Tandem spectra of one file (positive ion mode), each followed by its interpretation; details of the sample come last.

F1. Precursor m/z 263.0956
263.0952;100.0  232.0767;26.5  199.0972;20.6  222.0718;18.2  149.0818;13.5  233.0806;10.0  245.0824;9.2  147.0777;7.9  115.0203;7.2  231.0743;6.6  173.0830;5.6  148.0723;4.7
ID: The ion is C12H15N4OS+. Likely class: Diazines. Estimated probability 1.00. RT = 28 s.
Peaks: 263.0952: C12H15N4OS+ precursor; 232.0767: C11H12N4S+•; 199.0972: C11H11N4+ (loss of CH4OS); 173.0830: C9H9N4+ (loss of C3H6OS); 149.0818: C7H9N4+

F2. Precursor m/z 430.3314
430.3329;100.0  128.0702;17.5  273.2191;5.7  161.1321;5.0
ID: The ion is C27H44NO3+. Estimated probability 0.97. RT = 279 s.
Peaks: 430.3329: C27H44NO3+ precursor; 161.1321: C12H17+; 128.0702: C6H10NO2+

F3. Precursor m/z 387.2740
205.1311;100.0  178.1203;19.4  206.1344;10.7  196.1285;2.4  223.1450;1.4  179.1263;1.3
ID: The ion is C20H36N4NaO2+. Estimated probability 0.98. RT = 242 s.
Peaks: 205.1311: C10H18N2NaO+; 178.1203: C9H17NNaO+

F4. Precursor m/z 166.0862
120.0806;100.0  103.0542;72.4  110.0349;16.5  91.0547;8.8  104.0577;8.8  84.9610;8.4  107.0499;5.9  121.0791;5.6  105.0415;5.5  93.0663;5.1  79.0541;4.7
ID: Level 2: Phenylalanine | C9H11NO2 | [M+H]+ | NC(Cc1ccccc1)C(=O)O. Compound class: Organic acids and derivatives / Carboxylic acids and derivatives. RT = 25 s.
Peaks: 120.0806: C8H10N+ phenylalanine immonium; 107.0499: C7H7O+ (loss of C2H5NO); 103.0542: C8H7+ (loss of CH5NO2); 91.0547: C7H7+ benzyl/tropylium; 79.0541: C6H7+ (loss of C3H5NO2)

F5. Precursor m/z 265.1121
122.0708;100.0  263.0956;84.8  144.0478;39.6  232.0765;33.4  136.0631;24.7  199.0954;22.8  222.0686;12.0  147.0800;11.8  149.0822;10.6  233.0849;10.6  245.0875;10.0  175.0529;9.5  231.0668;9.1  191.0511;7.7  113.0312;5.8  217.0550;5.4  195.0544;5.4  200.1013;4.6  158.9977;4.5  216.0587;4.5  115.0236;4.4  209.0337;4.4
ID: The ion is C12H17N4OS+. Likely class: Diazines. Estimated probability 0.98. RT = 14 s.
Peaks: 233.0849: C11H13N4S+ (loss of CH4O); 222.0686: C10H12N3OS+ (loss of C2H5N); 217.0550: C10H9N4S+ (loss of C2H8O); 216.0587: C11H10N3S+ (loss of CH7NO); 149.0822: C7H9N4+; 147.0800: C10H11O+; 144.0478: C6H10NOS+; 136.0631: C7H8N2O+•; 122.0708: C6H8N3+

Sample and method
Source: Homo sapiens
MS platform: maXis
Study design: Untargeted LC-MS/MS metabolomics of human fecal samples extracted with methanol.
Preparation in this study: Standard methanol extraction of feces; C18 reversed-phase UHPLC; Bruker maXis Impact Q-TOF, positive mode LC-MS/MS.
Sample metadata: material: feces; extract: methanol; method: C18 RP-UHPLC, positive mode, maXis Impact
Title: DDW fecal samples
